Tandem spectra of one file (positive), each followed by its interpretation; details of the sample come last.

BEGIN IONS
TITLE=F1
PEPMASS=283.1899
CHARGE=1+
79.054 2
85.101 5 C6H13+
97.065 10 C6H9O+
107.085 3
111.044 4 C6H7O2+
111.080 3
153.091 29 C9H13O2+
155.107 3
167.107 3
195.138 3
209.190 9 C14H25O+ (loss of C2H2O3)
237.185 66 C15H25O2+ (loss of CH2O2)
265.179 100 C16H25O3+ (loss of H2O)
283.190 2 C16H27O4+ precursor
END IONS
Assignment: C16H27O4+; most likely C16H26O4 as [M+H]+. No structure assigned. Estimated probability 1.00. RT 271 s.

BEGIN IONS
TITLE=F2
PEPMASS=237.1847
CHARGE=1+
79.054 5 C6H7+
81.070 3 C6H9+
83.049 2
85.101 5 C6H13+
93.070 5 C7H9+
95.049 2
95.085 4 C7H11+
97.028 22 C5H5O2+
97.065 3 C6H9O+
107.049 3 C7H7O+
107.085 7 C8H11+
111.044 6 C6H7O2+
111.080 2
121.101 4 C9H13+
125.060 6 C7H9O2+
125.096 2
131.085 2
139.111 3 C9H15O+ (loss of C6H10O)
149.096 6 C10H13O+ (loss of C5H12O)
153.091 15 C9H13O2+ (loss of C6H12)
155.106 4 C9H15O2+ (loss of C6H10)
167.106 67 C10H15O2+ (loss of C5H10)
181.122 7 C11H17O2+ (loss of C4H8)
185.117 31
195.138 4 C12H19O2+ (loss of C3H6)
209.190 4 C14H25O+ (loss of CO)
219.174 3 C15H23O+ (loss of H2O)
237.185 100 C15H25O2+ precursor
END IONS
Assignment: Composition C15H25O2+; not identified further. Estimated probability 1.00. RT 280 s.

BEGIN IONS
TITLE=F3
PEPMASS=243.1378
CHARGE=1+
81.070 4
87.044 4
91.054 6 C7H7+
128.062 5
129.070 19 C10H9+
131.085 10 C10H11+
141.070 38 C11H9+
143.085 32 C11H11+
155.085 35 C12H11+ (loss of C4H8O2)
157.101 4 C12H13+ (loss of C4H6O2)
159.080 100 C11H11O+ (loss of C5H8O)
165.070 12 C13H9+ (loss of C3H10O2)
168.093 5
169.101 31 C13H13+ (loss of C3H6O2)
173.096 21 C12H13O+ (loss of C4H6O)
178.078 4
179.085 14 C14H11+ (loss of C2H8O2)
181.101 18 C14H13+ (loss of C2H6O2)
183.081 12 C13H11O+ (loss of C3H8O)
183.117 66 C14H15+ (loss of C2H4O2)
185.096 4
192.093 5
197.096 9 C14H13O+ (loss of C2H6O)
197.132 18 C15H17+ (loss of CH2O2)
201.091 4
207.117 45 C16H15+ (loss of 2 H2O)
225.127 64 C16H17O+ (loss of H2O)
243.138 45 C16H19O2+ precursor
END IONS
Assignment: Composition C16H19O2+; not identified further. Estimated probability 1.00. RT 274 s.

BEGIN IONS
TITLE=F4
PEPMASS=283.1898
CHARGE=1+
79.054 2
85.101 5 C6H13+
97.065 12 C6H9O+
107.085 3
111.044 5 C6H7O2+
111.080 3
153.091 32 C9H13O2+
155.106 4 C9H15O2+
167.106 3
195.138 3
209.190 9 C14H25O+ (loss of C2H2O3)
237.185 74 C15H25O2+ (loss of CH2O2)
265.179 100 C16H25O3+ (loss of H2O)
283.190 6 C16H27O4+ precursor
END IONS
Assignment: Composition C16H27O4+; not identified further. Estimated probability 1.00. RT 279 s.

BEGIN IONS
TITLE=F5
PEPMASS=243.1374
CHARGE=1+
85.028 16 C4H5O2+
91.054 9 C7H7+
117.070 10 C9H9+
128.062 8
129.070 25 C10H9+
131.085 9 C10H11+
141.070 54 C11H9+
143.085 45 C11H11+
155.085 88 C12H11+ (loss of C4H8O2)
157.101 14 C12H13+ (loss of C4H6O2)
159.080 33 C11H11O+ (loss of C5H8O)
165.070 14 C13H9+ (loss of C3H10O2)
168.093 9
169.101 47 C13H13+ (loss of C3H6O2)
173.096 11 C12H13O+ (loss of C4H6O)
173.133 14 C13H17+ (loss of C3H2O2)
179.085 18 C14H11+ (loss of C2H8O2)
181.101 24 C14H13+ (loss of C2H6O2)
183.081 9 C13H11O+ (loss of C3H8O)
183.117 100 C14H15+ (loss of C2H4O2)
188.089 9
192.093 7
197.096 14 C14H13O+ (loss of C2H6O)
197.132 88 C15H17+ (loss of CH2O2)
207.117 88 C16H15+ (loss of 2 H2O)
225.127 92 C16H17O+ (loss of H2O)
226.081 7
243.138 48 C16H19O2+ precursor
END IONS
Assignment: Composition C16H19O2+; not identified further. Estimated probability 1.00. RT 264 s.

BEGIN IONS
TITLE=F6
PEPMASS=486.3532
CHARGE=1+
86.096 100 C5H12N+
203.139 28 C9H19N2O3+
256.227 27 C15H30NO2+
284.221 17 C16H30NO3+
END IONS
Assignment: C25H48N3O6+; most likely C25H47N3O6 as [M+H]+. No structure assigned. Estimated probability 0.96. RT 279 s.

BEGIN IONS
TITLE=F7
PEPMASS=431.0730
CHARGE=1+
137.005 36 C7H5OS+
178.032 2
190.031 3
206.027 37 C10H8NO2S+
208.042 100 C10H10NO2S+
275.030 2
367.057 7 C19H15N2O2S2+ (loss of CH2O2 + H2O)
395.051 4 C20H15N2O3S2+ (loss of 2 H2O)
413.062 18 C20H17N2O4S2+ (loss of H2O)
END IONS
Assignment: C20H19N2O5S2+; most likely C20H18N2O5S2 as [M+H]+. No structure assigned. Estimated probability 0.91. RT 281 s.

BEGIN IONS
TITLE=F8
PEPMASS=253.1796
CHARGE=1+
81.034 6 C5H5O+
81.070 39 C6H9+
83.086 40 C6H11+
85.101 44 C6H13+
93.070 13 C7H9+
95.049 6 C6H7O+
95.085 69 C7H11+
105.070 8 C8H9+
109.101 16 C8H13+
111.080 25 C7H11O+
113.096 36 C7H13O+
119.085 7 C9H11+
121.101 6 C9H13+
123.080 100 C8H11O+
123.116 5 C9H15+
125.096 9 C8H13O+
133.101 8 C10H13+
137.096 7 C9H13O+
147.117 6 C11H15+
151.075 27 C9H11O2+
169.086 14 C9H13O3+ (loss of C6H12)
179.179 5 C13H23+ (loss of C2H2O3)
189.164 20 C14H21+ (loss of CH2O2 + H2O)
193.158 5 C13H21O+ (loss of C2H4O2)
207.174 79 C14H23O+ (loss of CH2O2)
217.158 5 C15H21O+ (loss of 2 H2O)
221.046 6
235.169 27 C15H23O2+ (loss of H2O)
END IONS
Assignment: C15H25O3+; most likely C15H24O3 as [M+H]+. No structure assigned. Estimated probability 0.72. RT 285 s.

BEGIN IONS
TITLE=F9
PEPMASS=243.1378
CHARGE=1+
81.070 6 C6H9+
87.044 5 C4H7O2+
91.054 4
117.070 3
128.062 8
129.070 25 C10H9+
141.070 53 C11H9+
143.085 51 C11H11+
155.085 46 C12H11+ (loss of C4H8O2)
157.101 6 C12H13+ (loss of C4H6O2)
159.080 4 C11H11O+ (loss of C5H8O)
165.070 14 C13H9+ (loss of C3H10O2)
167.086 3
168.093 6
169.101 44 C13H13+ (loss of C3H6O2)
178.077 5
179.085 19 C14H11+ (loss of C2H8O2)
181.101 28 C14H13+ (loss of C2H6O2)
183.081 11 C13H11O+ (loss of C3H8O)
183.117 93 C14H15+ (loss of C2H4O2)
185.096 6 C13H13O+ (loss of C3H6O)
192.092 4
197.096 12 C14H13O+ (loss of C2H6O)
197.132 25 C15H17+ (loss of CH2O2)
201.090 5 C13H13O2+ (loss of C3H6)
207.117 71 C16H15+ (loss of 2 H2O)
225.127 100 C16H17O+ (loss of H2O)
243.138 31 C16H19O2+ precursor
END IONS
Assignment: Composition C16H19O2+; not identified further. Estimated probability 1.00. RT 287 s.

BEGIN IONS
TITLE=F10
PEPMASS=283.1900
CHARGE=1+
85.101 4
97.065 7 C6H9O+
107.085 2
111.044 3
153.091 22 C9H13O2+
155.107 2
209.190 6 C14H25O+ (loss of C2H2O3)
237.185 55 C15H25O2+ (loss of CH2O2)
265.179 100 C16H25O3+ (loss of H2O)
283.190 7 C16H27O4+ precursor
END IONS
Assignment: Composition C16H27O4+; not identified further. Estimated probability 1.00. RT 285 s.

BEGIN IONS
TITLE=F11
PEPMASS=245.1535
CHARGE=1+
79.054 20 C6H7+
83.049 7 C5H7O+
91.054 13 C7H7+
93.070 3
95.049 3
105.070 6 C8H9+
107.085 2
117.070 13 C9H9+
119.085 3
128.062 7
129.070 28 C10H9+
131.085 10 C10H11+
133.101 3
142.077 3
143.085 100 C11H11+
145.101 9 C11H13+
157.101 15 C12H13+ (loss of C4H8O2)
167.086 4 C13H11+ (loss of C3H10O2)
171.117 3
175.075 2
181.101 2
183.117 4
185.096 3
185.132 22 C14H17+ (loss of C2H4O2)
199.148 6 C15H19+ (loss of CH2O2)
209.132 14 C16H17+ (loss of 2 H2O)
227.143 12 C16H19O+ (loss of H2O)
245.153 22 C16H21O2+ precursor
END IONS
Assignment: Composition C16H21O2+; not identified further. Estimated probability 1.00. RT 270 s.

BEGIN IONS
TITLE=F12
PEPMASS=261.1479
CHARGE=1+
79.054 25 C6H7+
81.070 13 C6H9+
85.029 16
91.054 38 C7H7+
95.049 14
99.080 48
105.070 100 C8H9+
109.065 18 C7H9O+
117.070 35 C9H9+
123.080 25 C8H11O+
127.075 16
129.070 69 C10H9+
131.085 37 C10H11+
141.070 38 C11H9+
143.085 30 C11H11+
145.101 22 C11H13+
149.096 15 C10H13O+
155.085 50 C12H11+
159.080 42 C11H11O+
169.101 33 C13H13+ (loss of C3H8O3)
173.096 26 C12H13O+ (loss of C4H8O2)
183.117 27 C14H15+ (loss of C2H6O3)
197.132 62 C15H17+ (loss of CH2O2 + H2O)
201.127 15
207.117 23 C16H15+ (loss of 3 H2O)
225.127 39 C16H17O+ (loss of 2 H2O)
243.138 20 C16H19O2+ (loss of H2O)
261.148 44 C16H21O3+ precursor
END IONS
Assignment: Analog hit: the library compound | CC12CC(O)C(O)CC1CCC1=C2CC(=O)C2(C)CC(=O)CC12 | [M+H]+ | delta -58.0419 | -C3H6O. Ion C16H21O3+, neutral C16H20O3. The formula is firmer than the structure. RT 279 s.

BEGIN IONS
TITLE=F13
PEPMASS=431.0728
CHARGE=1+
137.005 36 C7H5OS+
190.032 2
206.027 39 C10H8NO2S+
208.042 100 C10H10NO2S+
367.057 7 C19H15N2O2S2+ (loss of CH2O2 + H2O)
395.051 5 C20H15N2O3S2+ (loss of 2 H2O)
413.062 16 C20H17N2O4S2+ (loss of H2O)
END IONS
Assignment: C20H19N2O5S2+; most likely C20H18N2O5S2 as [M+H]+. No structure assigned. Estimated probability 0.91. RT 266 s.

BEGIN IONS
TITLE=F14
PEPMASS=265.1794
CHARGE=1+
79.054 6 C6H7+
81.070 5 C6H9+
83.013 3
85.028 3
85.101 12 C6H13+
93.070 4
95.085 4
97.065 24 C6H9O+
107.085 7 C8H11+
111.044 11 C6H7O2+
111.080 5 C7H11O+
121.101 2
125.096 3
139.111 2
149.096 2
153.091 54 C9H13O2+
155.106 7 C9H15O2+
167.106 5 C10H15O2+ (loss of C6H10O)
195.138 4 C12H19O2+ (loss of C4H6O)
209.190 14 C14H25O+ (loss of C2O2)
237.185 100 C15H25O2+ (loss of CO)
265.179 39 C16H25O3+ precursor
END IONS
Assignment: Composition C16H25O3+; not identified further. Estimated probability 0.96. RT 280 s.

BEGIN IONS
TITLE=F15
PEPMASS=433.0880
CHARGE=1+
120.044 5 C7H6NO+
137.005 18 C7H5OS+
139.001 2
178.032 7 C9H8NOS+
206.027 2
208.042 100 C10H10NO2S+
210.037 4
415.078 25 C20H19N2O4S2+ (loss of H2O)
415.993 3
END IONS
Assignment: C20H21N2O5S2+; most likely C20H20N2O5S2 as [M+H]+. No structure assigned. Likely class: Phenols. Estimated probability 0.98. RT 270 s.

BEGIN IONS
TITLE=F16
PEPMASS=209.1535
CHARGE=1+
85.101 13 C6H13+
107.049 2
125.060 100 C7H9O2+ (loss of C6H12)
209.153 51 C13H21O2+ precursor
END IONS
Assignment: C13H21O2+; most likely C13H20O2 as [M+H]+. No structure assigned. Estimated probability 0.97. RT 282 s.
Ranked candidates for C13H20O2 [M+H]+: 2-Hexyl-5-methylresorcinol, CCCCCCc1c(O)cc(C)cc1O, p=13%; 3-hexyl-5-methoxyphenol, CCCCCCc1cc(O)cc(OC)c1, p=6%; not listed, p=81%

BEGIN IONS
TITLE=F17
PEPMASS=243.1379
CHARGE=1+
81.070 7 C6H9+
85.029 12 C4H5O2+
91.054 9 C7H7+
99.080 7 C6H11O+
117.070 11 C9H9+
128.062 7
129.070 24 C10H9+
131.086 7 C10H11+
141.070 66 C11H9+
143.085 47 C11H11+
155.085 55 C12H11+ (loss of C4H8O2)
157.065 7 C11H9O+ (loss of C5H10O)
157.101 7 C12H13+ (loss of C4H6O2)
159.080 15 C11H11O+ (loss of C5H8O)
165.070 11 C13H9+ (loss of C3H10O2)
168.094 7
169.101 38 C13H13+ (loss of C3H6O2)
179.085 19 C14H11+ (loss of C2H8O2)
181.101 23 C14H13+ (loss of C2H6O2)
183.082 11
183.117 100 C14H15+ (loss of C2H4O2)
197.096 10 C14H13O+ (loss of C2H6O)
197.133 43 C15H17+ (loss of CH2O2)
205.017 7
207.032 9
207.117 58 C16H15+ (loss of 2 H2O)
225.127 82 C16H17O+ (loss of H2O)
243.137 39 C16H19O2+ precursor
END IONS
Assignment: Composition C16H19O2+; not identified further. Estimated probability 1.00. RT 281 s.

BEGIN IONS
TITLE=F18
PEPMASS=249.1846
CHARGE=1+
85.101 1 C6H13+
105.070 1
137.060 34 C8H9O2+
147.081 1
151.075 4 C9H11O2+ (loss of C7H14)
161.096 3 C11H13O+ (loss of C5H12O)
163.075 1
165.091 34 C10H13O2+ (loss of C6H12)
178.123 1
179.106 1
190.033 1
207.137 1 C13H19O2+ (loss of C3H6)
208.145 3
221.154 34 C14H21O2+ (loss of C2H4)
249.185 100 C16H25O2+ precursor
END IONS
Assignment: Composition C16H25O2+; not identified further. Estimated probability 1.00. RT 275 s.

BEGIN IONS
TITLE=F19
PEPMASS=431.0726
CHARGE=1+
137.005 35 C7H5OS+
190.032 3
206.027 36 C10H8NO2S+
208.042 100 C10H10NO2S+
367.057 8 C19H15N2O2S2+ (loss of CH2O2 + H2O)
395.053 4 C20H15N2O3S2+ (loss of 2 H2O)
413.062 16 C20H17N2O4S2+ (loss of H2O)
END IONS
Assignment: C20H19N2O5S2+; most likely C20H18N2O5S2 as [M+H]+. No structure assigned. Estimated probability 0.91. RT 272 s.

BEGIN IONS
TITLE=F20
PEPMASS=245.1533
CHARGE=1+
79.054 2
97.065 4
105.070 3
117.070 8 C9H9+
128.062 4
129.070 3
131.085 8 C10H11+
141.070 8 C11H9+
143.085 100 C11H11+
145.101 9 C11H13+
154.078 2
157.101 2
167.085 6 C13H11+ (loss of C3H10O2)
169.101 56 C13H13+ (loss of C3H8O2)
181.101 6 C14H13+ (loss of C2H8O2)
183.116 4
185.096 2
185.133 2
199.148 3
209.132 25 C16H17+ (loss of 2 H2O)
227.143 16 C16H19O+ (loss of H2O)
245.153 16 C16H21O2+ precursor
END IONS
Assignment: Composition C16H21O2+; not identified further. Estimated probability 1.00. RT 260 s.

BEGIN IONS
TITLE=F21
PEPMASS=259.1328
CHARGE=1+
79.054 30 C6H7+
83.049 16 C5H7O+
91.054 41 C7H7+
93.070 35 C7H9+
95.049 20
97.065 11 C6H9O+
105.070 21 C8H9+
117.070 42 C9H9+
121.065 34 C8H9O+
129.070 43 C10H9+
131.085 23 C10H11+
141.070 20 C11H9+
143.085 30 C11H11+
155.085 38 C12H11+
157.101 11 C12H13+
159.081 13 C11H11O+
165.070 11 C13H9+ (loss of C3H10O3)
166.078 12 C13H10+•
167.085 12 C13H11+ (loss of C3H8O3)
169.101 15 C13H13+ (loss of C3H6O3)
171.117 16 C13H15+ (loss of C3H4O3)
181.101 34 C14H13+ (loss of C2H6O3)
183.080 15
195.117 67 C15H15+ (loss of CH2O2 + H2O)
199.112 100 C14H15O+ (loss of C2H4O2)
213.128 22 C15H17O+ (loss of CH2O2)
241.122 24 C16H17O2+ (loss of H2O)
259.133 20 C16H19O3+ precursor
END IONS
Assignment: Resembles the [M+H-H2O]+ spectrum of 10,12-dihydroxy-9-methyl-4,13-dimethylene-6-oxatricyclo[7.4.0.0<3,7>]tridecan- 5-one (C=C1C(=O)OC2CC3(C)C(O)CC(O)C(=C)C3CC12, m/z 247.1329); the precursor differs by +C. Ion formula C16H19O3+. Treat the relationship as a lead only. RT 261 s.

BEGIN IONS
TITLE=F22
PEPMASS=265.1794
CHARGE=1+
79.054 5 C6H7+
81.070 3
83.013 3
83.049 2
85.028 2
85.101 10 C6H13+
93.070 4
95.085 3
97.065 22 C6H9O+
107.085 8 C8H11+
111.044 11 C6H7O2+
111.080 5 C7H11O+
125.096 3
139.112 3
153.091 51 C9H13O2+
155.107 6 C9H15O2+
167.107 5 C10H15O2+ (loss of C6H10O)
195.138 5 C12H19O2+ (loss of C4H6O)
209.190 15 C14H25O+ (loss of C2O2)
237.185 100 C15H25O2+ (loss of CO)
265.179 38 C16H25O3+ precursor
END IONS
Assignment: Composition C16H25O3+; not identified further. Estimated probability 0.96. RT 265 s.

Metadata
Species: Pseudomonas
Acquired on: Q Exactive
Dataset: Fractions Pseudomonas
Accession: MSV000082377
